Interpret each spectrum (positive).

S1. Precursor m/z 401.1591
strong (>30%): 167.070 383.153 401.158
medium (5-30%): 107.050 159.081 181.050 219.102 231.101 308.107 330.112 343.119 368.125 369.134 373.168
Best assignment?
The ion is C22H25O7+. Confidence 0.96. Eluted at 3.7 min.
Peak assignments: 401.158 precursor; 369.134 C21H21O6+ loss of CH4O; 368.125 C21H20O6+•; 231.101 C14H15O3+ loss of C8H10O4; 219.102 C13H15O3+ loss of C9H10O4; 181.050 C9H9O4+; 167.070 C9H11O3+; 159.081 C11H11O+; 107.050 C7H7O+

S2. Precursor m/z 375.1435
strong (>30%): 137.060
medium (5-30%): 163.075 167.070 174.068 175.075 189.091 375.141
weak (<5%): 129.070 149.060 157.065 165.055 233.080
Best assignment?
C20H22O7, [M+H]+: Nortrachelogenin or an isomer (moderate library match). COc1cc(CC2COC(=O)C2(O)Cc2ccc(O)c(OC)c2)ccc1O. Class: Lignans, neolignans and related compounds > Furanoid lignans. Eluted at 3.7 min.
Peak assignments: 375.141 precursor; 233.080 C13H13O4+ loss of C7H10O3; 189.091 C12H13O2+ loss of C8H10O5; 175.075 C11H11O2+; 163.075 C10H11O2+; 157.065 C11H9O+; 149.060 C9H9O2+; 137.060 C8H9O2+; 129.070 C10H9+

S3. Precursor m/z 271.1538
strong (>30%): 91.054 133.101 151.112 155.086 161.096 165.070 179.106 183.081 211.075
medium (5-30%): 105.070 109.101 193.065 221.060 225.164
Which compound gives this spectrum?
The ion is C14H23O5+. Confidence 0.93. Eluted at 3.7 min.
Peak assignments: 183.081 C13H11O+ loss of CH12O4; 179.106 C11H15O2+ loss of C3H8O3; 161.096 C11H13O+ loss of C3H10O4; 155.086 C12H11+ loss of C2H12O5; 151.112 C10H15O+ loss of C4H8O4; 133.101 C10H13+ loss of C4H10O5; 109.101 C8H13+ loss of C6H10O5; 105.070 C8H9+ loss of C6H14O5; 91.054 C7H7+ loss of C7H16O5

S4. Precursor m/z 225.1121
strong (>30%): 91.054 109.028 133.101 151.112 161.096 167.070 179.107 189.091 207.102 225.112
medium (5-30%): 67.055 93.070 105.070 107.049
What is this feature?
The ion is C12H17O4+. Confidence 1.00. Eluted at 3.7 min.
Peak assignments: 225.112 precursor; 207.102 C12H15O3+ loss of H2O; 189.091 C12H13O2+ loss of 2 H2O; 179.107 C11H15O2+ loss of CH2O2; 167.070 C9H11O3+ loss of C3H6O; 161.096 C11H13O+ loss of CH2O2 + H2O; 151.112 C10H15O+ loss of C2H2O3; 133.101 C10H13+ loss of C2H4O4; 109.028 C6H5O2+ loss of C6H12O2; 107.049 C7H7O+ loss of C5H10O3; 105.070 C8H9+ loss of C4H8O4; 93.070 C7H9+ loss of C5H8O4; 91.054 C7H7+ loss of C5H10O4; 67.055 C5H7+ loss of C7H10O4

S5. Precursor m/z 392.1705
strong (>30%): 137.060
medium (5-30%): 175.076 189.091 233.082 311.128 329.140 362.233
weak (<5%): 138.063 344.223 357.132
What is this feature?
C20H22O7, [M+NH4]+: Nortrachelogenin or an isomer (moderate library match). COc1cc(CC2COC(=O)C2(O)Cc2ccc(O)c(OC)c2)ccc1O. Eluted at 3.7 min.
Peak assignments: 357.132 C20H21O6+ loss of H2O + NH3; 311.128 C19H19O4+ loss of CH7NO3; 233.082 C13H13O4+ loss of C7H13NO3; 189.091 C12H13O2+; 175.076 C11H11O2+; 137.060 C8H9O2+

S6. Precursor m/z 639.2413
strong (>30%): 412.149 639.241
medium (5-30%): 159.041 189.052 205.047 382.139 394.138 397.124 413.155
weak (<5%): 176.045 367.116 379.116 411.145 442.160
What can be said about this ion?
Likely formula C32H40O12 ([M+Na]+, ion C32H40NaO12+). Class: 2-arylbenzofuran flavonoids. Confidence 0.96. Eluted at 3.8 min.
Peak assignments: 639.241 precursor; 412.149 C21H25NaO7+•; 411.145 C23H23O7+; 397.124 C20H22NaO7+; 394.138 C21H23NaO6+•; 382.139 C20H23NaO6+•; 379.116 C20H20NaO6+; 367.116 C19H20NaO6+; 205.047 C9H10NaO4+; 189.052 C9H10NaO3+; 159.041 C8H8NaO2+
Candidates for C32H40O12 [M+Na]+, with the chance of each: 0.17 COc1cc(C(O)C(CO)Oc2c(OC)cc(C3Oc4c(OC)cc(CCCO)cc4C3CO)cc2OC)cc(OC)c1O (in silico); 0.83 something else

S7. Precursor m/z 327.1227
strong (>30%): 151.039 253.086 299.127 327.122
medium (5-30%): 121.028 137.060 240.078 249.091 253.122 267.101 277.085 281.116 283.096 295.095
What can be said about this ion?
The ion is C19H19O5+. Confidence 1.00. Eluted at 3.8 min.
Peak assignments: 327.122 precursor; 299.127 C18H19O4+ loss of CO; 283.096 C17H15O4+ loss of C2H4O; 267.101 C17H15O3+ loss of C2H4O2; 253.122 C17H17O2+ loss of C2H2O3; 253.086 C16H13O3+ loss of C3H6O2; 249.091 C17H13O2+ loss of C2H6O3; 240.078 C15H12O3+•; 151.039 C8H7O3+ loss of C11H12O2; 137.060 C8H9O2+ loss of C11H10O3; 121.028 C7H5O2+

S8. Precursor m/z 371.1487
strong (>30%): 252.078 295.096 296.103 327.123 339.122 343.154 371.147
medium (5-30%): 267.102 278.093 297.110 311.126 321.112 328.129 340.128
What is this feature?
The ion is C21H23O6+. Confidence 1.00. Eluted at 3.8 min.
Peak assignments: 371.147 precursor; 343.154 C20H23O5+ loss of CO; 339.122 C20H19O5+ loss of CH4O; 327.123 C19H19O5+ loss of C2H4O; 321.112 C20H17O4+ loss of CH6O2; 296.103 C18H16O4+•; 295.096 C18H15O4+ loss of C3H8O2; 278.093 C18H14O3+•; 267.102 C17H15O3+ loss of C4H8O3; 252.078 C16H12O3+•

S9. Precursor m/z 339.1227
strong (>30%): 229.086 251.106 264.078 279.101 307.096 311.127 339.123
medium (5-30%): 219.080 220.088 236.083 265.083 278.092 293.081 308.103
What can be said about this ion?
The ion is C20H19O5+. Confidence 1.00. May be an in-source fragment of S8. Eluted at 3.8 min.
Peak assignments: 339.123 precursor; 311.127 C19H19O4+ loss of CO; 308.103 C19H16O4+•; 307.096 C19H15O4+ loss of CH4O; 293.081 C18H13O4+ loss of C2H6O; 279.101 C18H15O3+ loss of C2H4O2; 264.078 C17H12O3+•; 251.106 C17H15O2+ loss of C3H4O3; 236.083 C16H12O2+•; 229.086 C14H13O3+ loss of C6H6O2; 220.088 C16H12O+•; 219.080 C16H11O+ loss of C4H8O4

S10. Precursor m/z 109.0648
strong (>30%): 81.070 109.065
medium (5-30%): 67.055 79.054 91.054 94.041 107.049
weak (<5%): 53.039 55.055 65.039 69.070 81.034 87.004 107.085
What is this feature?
The ion is C7H9O+. Confidence 1.00. Eluted at 3.8 min.
Peak assignments: 109.065 precursor; 94.041 C6H6O+•; 91.054 C7H7+ loss of H2O; 81.070 C6H9+ loss of CO; 81.034 C5H5O+ loss of C2H4; 79.054 C6H7+ loss of CH2O; 67.055 C5H7+ loss of C2H2O; 65.039 C5H5+ loss of C2H4O; 55.055 C4H7+ loss of C3H2O; 53.039 C4H5+ loss of C3H4O

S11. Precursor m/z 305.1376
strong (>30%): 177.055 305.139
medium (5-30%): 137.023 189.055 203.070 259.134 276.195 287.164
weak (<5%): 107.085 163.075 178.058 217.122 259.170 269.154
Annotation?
Likely formula C17H20O5 ([M+H]+, ion C17H21O5+). Class: Prenol lipids. Confidence 0.96. Eluted at 3.8 min.
Peak assignments: 305.139 precursor; 259.134 C16H19O3+ loss of CH2O2; 217.122 C14H17O2+ loss of C3H4O3; 203.070 C12H11O3+ loss of C5H10O2; 189.055 C11H9O3+ loss of C6H12O2; 177.055 C10H9O3+ loss of C7H12O2; 163.075 C10H11O2+ loss of C7H10O3; 137.023 C7H5O3+ loss of C10H16O2; 107.085 C8H11+ loss of C9H10O5
Candidates for C17H20O5 [M+H]+, with the chance of each: 0.09 CC1(C(=O)O)CCCC2(C)c3cc(O)c(O)cc3C(=O)CC12 (in silico); 0.06 CC1(C(=O)O)CCCC2(C)c3ccc(O)c(O)c3C(=O)CC12 (in silico); 0.85 something else

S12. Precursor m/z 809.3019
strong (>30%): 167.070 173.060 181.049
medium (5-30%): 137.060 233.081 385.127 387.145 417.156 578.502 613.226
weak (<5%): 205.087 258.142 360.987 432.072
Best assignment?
Likely formula C42H48O16 ([M+H]+, ion C42H49O16+). Confidence 0.91. Eluted at 3.9 min.
Peak assignments: 613.226 C32H37O12+ loss of C10H12O4; 417.156 C22H25O8+; 387.145 C21H23O7+; 385.127 C21H21O7+; 360.987 C8H9O16+; 233.081 C13H13O4+; 181.049 C9H9O4+; 173.060 C11H9O2+; 167.070 C9H11O3+; 137.060 C8H9O2+

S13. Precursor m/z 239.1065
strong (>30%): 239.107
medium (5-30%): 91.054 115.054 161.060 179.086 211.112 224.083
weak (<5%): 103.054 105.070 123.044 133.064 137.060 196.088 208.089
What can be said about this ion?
The ion is C16H15O2+. Confidence 1.00. Eluted at 3.9 min.
Peak assignments: 239.107 precursor; 224.083 C15H12O2+•; 211.112 C15H15O+ loss of CO; 208.089 C15H12O+•; 179.086 C14H11+ loss of C2H4O2; 161.060 C10H9O2+ loss of C6H6; 137.060 C8H9O2+ loss of C8H6; 133.064 C9H9O+ loss of C7H6O; 123.044 C7H7O2+ loss of C9H8; 115.054 C9H7+ loss of C7H8O2; 105.070 C8H9+ loss of C8H6O2; 103.054 C8H7+ loss of C8H8O2; 91.054 C7H7+ loss of C9H8O2

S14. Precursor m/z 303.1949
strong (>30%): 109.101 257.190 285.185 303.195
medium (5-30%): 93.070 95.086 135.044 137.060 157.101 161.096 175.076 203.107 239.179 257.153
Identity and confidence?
The ion is C19H27O3+. Confidence 1.00. Eluted at 3.9 min.
Peak assignments: 303.195 precursor; 285.185 C19H25O2+ loss of H2O; 257.190 C18H25O+ loss of CH2O2; 257.153 C17H21O2+ loss of C2H6O; 239.179 C18H23+ loss of CH2O2 + H2O; 203.107 C13H15O2+ loss of C6H12O; 175.076 C11H11O2+ loss of C8H16O; 161.096 C11H13O+ loss of C8H14O2; 157.101 C12H13+ loss of C7H14O3; 137.060 C8H9O2+ loss of C11H18O; 135.044 C8H7O2+ loss of C11H20O; 109.101 C8H13+ loss of C11H14O3; 95.086 C7H11+; 93.070 C7H9+

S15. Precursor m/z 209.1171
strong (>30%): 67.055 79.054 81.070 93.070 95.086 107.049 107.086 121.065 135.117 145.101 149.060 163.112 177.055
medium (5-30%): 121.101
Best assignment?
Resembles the [M+H]+ spectrum of Dihydroactinidiolide (CC1(C)CCCC2(C)OC(=O)C=C12, m/z 181.1223); the precursor differs by +CO. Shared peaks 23, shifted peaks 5. Formula C12H16O3, [M+H]+. The scaffold is a hypothesis. Eluted at 3.9 min.
Peak assignments: 163.112 C11H15O+ loss of CH2O2; 149.060 C9H9O2+ loss of C3H8O; 145.101 C11H13+ loss of CH2O2 + H2O; 135.117 C10H15+ loss of C2H2O3; 121.101 C9H13+ loss of C3H4O3; 121.065 C8H9O+ loss of C4H8O2; 107.086 C8H11+ loss of C4H6O3; 107.049 C7H7O+ loss of C5H10O2; 95.086 C7H11+ loss of C5H6O3; 93.070 C7H9+ loss of C5H8O3; 81.070 C6H9+ loss of C6H8O3; 79.054 C6H7+ loss of C6H10O3; 67.055 C5H7+ loss of C7H10O3

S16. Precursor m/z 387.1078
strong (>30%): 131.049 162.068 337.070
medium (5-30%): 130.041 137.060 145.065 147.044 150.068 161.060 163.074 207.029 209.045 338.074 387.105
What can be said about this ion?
Neutral formula C20H18O8 ([M+H]+); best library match Cleomiscosin A, SMILES o1c(=O)ccc2cc(OC)c3c(c12)OC(CO)C(c1ccc(O)c(OC)c1)O3. Regioisomers cannot be ruled out by MS2. Eluted at 3.9 min.
Peak assignments: 387.105 precursor; 337.070 C19H13O6+ loss of CH6O2; 209.045 C10H9O5+ loss of C10H10O3; 207.029 C10H7O5+ loss of C10H12O3; 162.068 C10H10O2+•; 161.060 C10H9O2+; 147.044 C9H7O2+; 145.065 C10H9O+; 137.060 C8H9O2+; 131.049 C9H7O+; 130.041 C9H6O+•

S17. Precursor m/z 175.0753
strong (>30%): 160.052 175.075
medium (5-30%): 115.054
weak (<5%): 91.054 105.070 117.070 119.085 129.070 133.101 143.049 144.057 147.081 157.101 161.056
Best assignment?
The ion is C11H11O2+. Confidence 1.00. May be an in-source fragment of S14. Eluted at 3.9 min.
Peak assignments: 175.075 precursor; 160.052 C10H8O2+•; 147.081 C10H11O+ loss of CO; 144.057 C10H8O+•; 143.049 C10H7O+ loss of CH4O; 129.070 C10H9+ loss of CH2O2; 119.085 C9H11+ loss of C2O2; 117.070 C9H9+ loss of C2H2O2; 115.054 C9H7+ loss of C2H4O2; 105.070 C8H9+ loss of C3H2O2; 91.054 C7H7+ loss of C4H4O2

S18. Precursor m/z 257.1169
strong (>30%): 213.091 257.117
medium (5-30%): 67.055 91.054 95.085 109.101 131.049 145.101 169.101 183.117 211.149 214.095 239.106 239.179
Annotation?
The ion is C16H17O3+. Another ion of the same compound would help confirm this. Confidence 0.91. Eluted at 3.9 min.
Peak assignments: 257.117 precursor; 239.106 C16H15O2+ loss of H2O; 213.091 C14H13O2+ loss of C2H4O; 183.117 C14H15+ loss of C2H2O3; 169.101 C13H13+ loss of C3H4O3; 145.101 C11H13+ loss of C5H4O3; 131.049 C9H7O+ loss of C7H10O2; 109.101 C8H13+ loss of C8H4O3; 95.085 C7H11+ loss of C9H6O3; 91.054 C7H7+ loss of C9H10O3; 67.055 C5H7+ loss of C11H10O3

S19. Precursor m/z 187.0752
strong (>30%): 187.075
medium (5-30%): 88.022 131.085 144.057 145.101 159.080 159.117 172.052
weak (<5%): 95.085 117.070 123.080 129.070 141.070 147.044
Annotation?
The ion is C12H11O2+. Confidence 1.00. Eluted at 3.9 min.
Peak assignments: 187.075 precursor; 172.052 C11H8O2+•; 159.080 C11H11O+ loss of CO; 147.044 C9H7O2+ loss of C3H4; 144.057 C10H8O+•; 141.070 C11H9+ loss of CH2O2; 131.085 C10H11+ loss of C2O2; 129.070 C10H9+ loss of C2H2O2; 117.070 C9H9+ loss of C3H2O2

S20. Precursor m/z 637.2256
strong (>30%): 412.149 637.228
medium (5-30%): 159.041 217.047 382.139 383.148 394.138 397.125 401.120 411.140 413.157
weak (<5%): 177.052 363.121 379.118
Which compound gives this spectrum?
Likely formula C32H38O12 ([M+Na]+, ion C32H38NaO12+). Confidence 0.98. Eluted at 4.0 min.
Peak assignments: 637.228 precursor; 413.157 C21H26NaO7+; 412.149 C21H25NaO7+•; 411.140 C21H24NaO7+; 401.120 C19H22NaO8+; 397.125 C20H22NaO7+; 394.138 C21H23NaO6+•; 382.139 C20H23NaO6+•; 217.047 C10H10NaO4+; 177.052 C8H10NaO3+; 159.041 C8H8NaO2+

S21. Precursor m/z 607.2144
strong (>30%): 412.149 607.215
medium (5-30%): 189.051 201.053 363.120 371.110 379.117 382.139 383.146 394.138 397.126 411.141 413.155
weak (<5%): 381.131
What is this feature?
Likely formula C31H36O11 ([M+Na]+, ion C31H36NaO11+). Class: 2-arylbenzofuran flavonoids. Confidence 0.99. Eluted at 4.0 min.
Peak assignments: 607.215 precursor; 412.149 C21H25NaO7+•; 411.141 C21H24NaO7+ loss of C10H12O4; 397.126 C20H22NaO7+; 394.138 C21H23NaO6+•; 383.146 C20H24NaO6+; 382.139 C20H23NaO6+•; 381.131 C20H22NaO6+; 379.117 C22H19O6+; 371.110 C18H20NaO7+; 363.120 C20H20NaO5+; 201.053 C10H10NaO3+

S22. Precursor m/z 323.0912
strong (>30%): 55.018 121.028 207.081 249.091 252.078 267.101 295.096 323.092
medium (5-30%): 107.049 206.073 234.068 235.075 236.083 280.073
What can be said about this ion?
The ion is C19H15O5+. Confidence 0.99. Eluted at 4.1 min.
Peak assignments: 323.092 precursor; 295.096 C18H15O4+ loss of CO; 280.073 C17H12O4+•; 267.101 C17H15O3+ loss of C2O2; 252.078 C16H12O3+•; 249.091 C17H13O2+ loss of C2H2O3; 236.083 C16H12O2+•; 235.075 C16H11O2+ loss of C3H4O3; 234.068 C16H10O2+•; 207.081 C15H11O+ loss of C4H4O4; 206.073 C15H10O+•; 121.028 C7H5O2+; 107.049 C7H7O+; 55.018 C3H3O+

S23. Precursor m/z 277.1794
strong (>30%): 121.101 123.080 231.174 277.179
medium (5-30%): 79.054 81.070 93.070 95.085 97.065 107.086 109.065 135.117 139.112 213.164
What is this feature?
The ion is C17H25O3+. Confidence 1.00. Eluted at 4.1 min.
Peak assignments: 277.179 precursor; 231.174 C16H23O+ loss of CH2O2; 213.164 C16H21+ loss of CH2O2 + H2O; 139.112 C9H15O+ loss of C8H10O2; 135.117 C10H15+ loss of C7H10O3; 123.080 C8H11O+ loss of C9H14O2; 121.101 C9H13+ loss of C8H12O3; 109.065 C7H9O+ loss of C10H16O2; 107.086 C8H11+ loss of C9H14O3; 97.065 C6H9O+ loss of C11H16O2; 95.085 C7H11+ loss of C10H14O3; 93.070 C7H9+ loss of C10H16O3; 81.070 C6H9+ loss of C11H16O3; 79.054 C6H7+ loss of C11H18O3
Candidates for C17H24O3 [M+H]+, with the chance of each: 0.44 13-Keto-8(14)-Podocarpen-18-oic acid, CC1(C(=O)O)CCCC2(C)C3CCC(=O)C=C3CCC12; 0.56 something else

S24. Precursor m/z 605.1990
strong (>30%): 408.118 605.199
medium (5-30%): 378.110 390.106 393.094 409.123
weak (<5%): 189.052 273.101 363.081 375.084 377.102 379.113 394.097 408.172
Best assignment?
Likely formula C31H34O11 ([M+Na]+, ion C31H34NaO11+). Class: 2-arylbenzofuran flavonoids. Confidence 0.98. Eluted at 4.1 min.
Peak assignments: 605.199 precursor; 408.118 C21H21NaO7+•; 393.094 C20H18NaO7+; 390.106 C21H19NaO6+•; 378.110 C22H18O6+•; 377.102 C22H17O6+; 375.084 C20H16NaO6+; 189.052 C9H10NaO3+
Candidates for C31H34O11 [M+Na]+, with the chance of each: 0.48 buddlenol A, COc1cc(C(O)C(CO)Oc2c(OC)cc(C3Oc4c(OC)cc(C=CC=O)cc4C3CO)cc2OC)ccc1O; 0.52 something else

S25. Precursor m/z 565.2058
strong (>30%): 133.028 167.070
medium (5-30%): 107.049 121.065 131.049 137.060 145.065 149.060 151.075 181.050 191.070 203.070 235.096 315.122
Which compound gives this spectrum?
The ion is C31H33O10+. Confidence 0.93. Eluted at 4.2 min.
Peak assignments: 315.122 C18H19O5+; 235.096 C13H15O4+; 203.070 C12H11O3+; 191.070 C11H11O3+; 181.050 C9H9O4+; 167.070 C9H11O3+; 151.075 C9H11O2+; 149.060 C9H9O2+; 145.065 C10H9O+; 137.060 C8H9O2+; 133.028 C8H5O2+; 131.049 C9H7O+; 121.065 C8H9O+; 107.049 C7H7O+

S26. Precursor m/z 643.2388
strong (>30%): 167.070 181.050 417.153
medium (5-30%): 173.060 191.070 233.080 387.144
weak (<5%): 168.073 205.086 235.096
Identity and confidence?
Likely formula C33H38O13 ([M+H]+, ion C33H39O13+). Class: Furanoid lignans. Confidence 0.92. Eluted at 4.2 min.
Peak assignments: 417.153 C22H25O8+; 387.144 C21H23O7+; 233.080 C13H13O4+; 191.070 C11H11O3+; 181.050 C9H9O4+; 173.060 C11H9O2+; 167.070 C9H11O3+

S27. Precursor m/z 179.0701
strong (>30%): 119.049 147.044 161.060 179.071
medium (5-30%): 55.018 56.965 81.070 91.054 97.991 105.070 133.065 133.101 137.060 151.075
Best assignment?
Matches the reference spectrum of Coniferyl aldehyde. Formula C10H10O3, ion [M+H]+, structure COc1cc(C=CC=O)ccc1O. A positional isomer or stereoisomer could give the same spectrum. Eluted at 4.2 min.
Peak assignments: 179.071 precursor; 161.060 C10H9O2+ loss of H2O; 151.075 C9H11O2+ loss of CO; 147.044 C9H7O2+ coumaroyl acylium; 137.060 C8H9O2+ loss of C2H2O; 133.065 C9H9O+ loss of CH2O2; 119.049 C8H7O+ loss of C2H4O2; 105.070 C8H9+ loss of C2H2O3; 91.054 C7H7+ benzyl/tropylium; 55.018 C3H3O+ loss of C7H8O2

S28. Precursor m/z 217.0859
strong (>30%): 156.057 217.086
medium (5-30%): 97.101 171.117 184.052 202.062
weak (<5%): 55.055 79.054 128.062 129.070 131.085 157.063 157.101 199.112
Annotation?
The ion is C13H13O3+. Confidence 0.96. Eluted at 4.2 min.
Peak assignments: 217.086 precursor; 202.062 C12H10O3+•; 184.052 C12H8O2+•; 156.057 C11H8O+•; 131.085 C10H11+ loss of C3H2O3; 129.070 C10H9+ loss of C3H4O3; 128.062 C10H8+•; 79.054 C6H7+ loss of C7H6O3; 55.055 C4H7+ loss of C9H6O3

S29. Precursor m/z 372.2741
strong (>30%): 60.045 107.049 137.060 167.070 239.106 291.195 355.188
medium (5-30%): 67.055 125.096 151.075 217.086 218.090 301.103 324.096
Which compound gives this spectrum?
The ion is C20H38NO5+. Confidence 0.91. Eluted at 4.2 min.
Peak assignments: 291.195 C18H27O3+ loss of C2H11NO2; 167.070 C9H11O3+; 151.075 C9H11O2+; 137.060 C8H9O2+; 125.096 C8H13O+; 107.049 C7H7O+; 67.055 C5H7+

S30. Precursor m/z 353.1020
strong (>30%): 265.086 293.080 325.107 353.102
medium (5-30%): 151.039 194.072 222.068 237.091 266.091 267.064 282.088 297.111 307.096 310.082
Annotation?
The ion is C20H17O6+. Confidence 1.00. Eluted at 4.3 min.
Peak assignments: 353.102 precursor; 325.107 C19H17O5+ loss of CO; 310.082 C18H14O5+•; 307.096 C19H15O4+ loss of CH2O2; 297.111 C18H17O4+ loss of C2O2; 293.080 C18H13O4+ loss of C2H4O2; 282.088 C17H14O4+•; 267.064 C16H11O4+ loss of C4H6O2; 265.086 C17H13O3+ loss of C3H4O3; 237.091 C16H13O2+ loss of C4H4O4; 222.068 C15H10O2+•; 194.072 C14H10O+•; 151.039 C8H7O3+

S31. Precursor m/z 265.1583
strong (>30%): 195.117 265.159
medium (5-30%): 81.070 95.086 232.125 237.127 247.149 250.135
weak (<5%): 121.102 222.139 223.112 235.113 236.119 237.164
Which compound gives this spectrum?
The ion is C19H21O+. Confidence 1.00. Eluted at 4.3 min.
Peak assignments: 265.159 precursor; 250.135 C18H18O+•; 237.164 C18H21+ loss of CO; 237.127 C17H17O+ loss of C2H4; 236.119 C17H16O+•; 232.125 C18H16+•; 223.112 C16H15O+ loss of C3H6; 195.117 C15H15+ loss of C4H6O; 121.102 C9H13+ loss of C10H8O; 95.086 C7H11+ loss of C12H10O; 81.070 C6H9+ loss of C13H12O

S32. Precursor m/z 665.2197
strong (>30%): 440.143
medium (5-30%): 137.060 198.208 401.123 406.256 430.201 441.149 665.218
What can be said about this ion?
Likely formula C33H38O13 ([M+Na]+, ion C33H38NaO13+). Confidence 0.94. Eluted at 4.3 min.
Peak assignments: 665.218 precursor; 440.143 C22H25NaO8+•; 401.123 C21H21O8+; 137.060 C8H9O2+
Candidates for C33H38O13 [M+Na]+, with the chance of each: 0.23 HDPP-syringaresinol, COc1cc(C(=O)C(CO)Oc2c(OC)cc(C3OCC4C(c5cc(OC)c(O)c(OC)c5)OCC34)cc2OC)cc(OC)c1O (in silico); 0.77 something else

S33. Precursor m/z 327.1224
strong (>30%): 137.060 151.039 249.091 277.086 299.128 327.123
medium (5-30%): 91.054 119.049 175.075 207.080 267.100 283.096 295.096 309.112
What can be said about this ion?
The ion is C19H19O5+. Confidence 1.00. Eluted at 4.3 min.
Peak assignments: 327.123 precursor; 309.112 C19H17O4+ loss of H2O; 299.128 C18H19O4+ loss of CO; 295.096 C18H15O4+ loss of CH4O; 283.096 C17H15O4+ loss of C2H4O; 277.086 C18H13O3+ loss of CH6O2; 249.091 C17H13O2+ loss of C2H6O3; 207.080 C15H11O+ loss of C4H8O4; 175.075 C11H11O2+ loss of C8H8O3; 151.039 C8H7O3+ loss of C11H12O2; 137.060 C8H9O2+ loss of C11H10O3; 119.049 C8H7O+; 91.054 C7H7+

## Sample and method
Source given for the study: C57BL/6N
Instrument: Q Exactive
Material: rodent bedding
Extract: methanol-water (1:1)
Method: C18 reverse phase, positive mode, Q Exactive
Latitude and longitude as deposited: 42.06 N, 87.67 W
Time: surgery
Project: ONR Primary - Stool
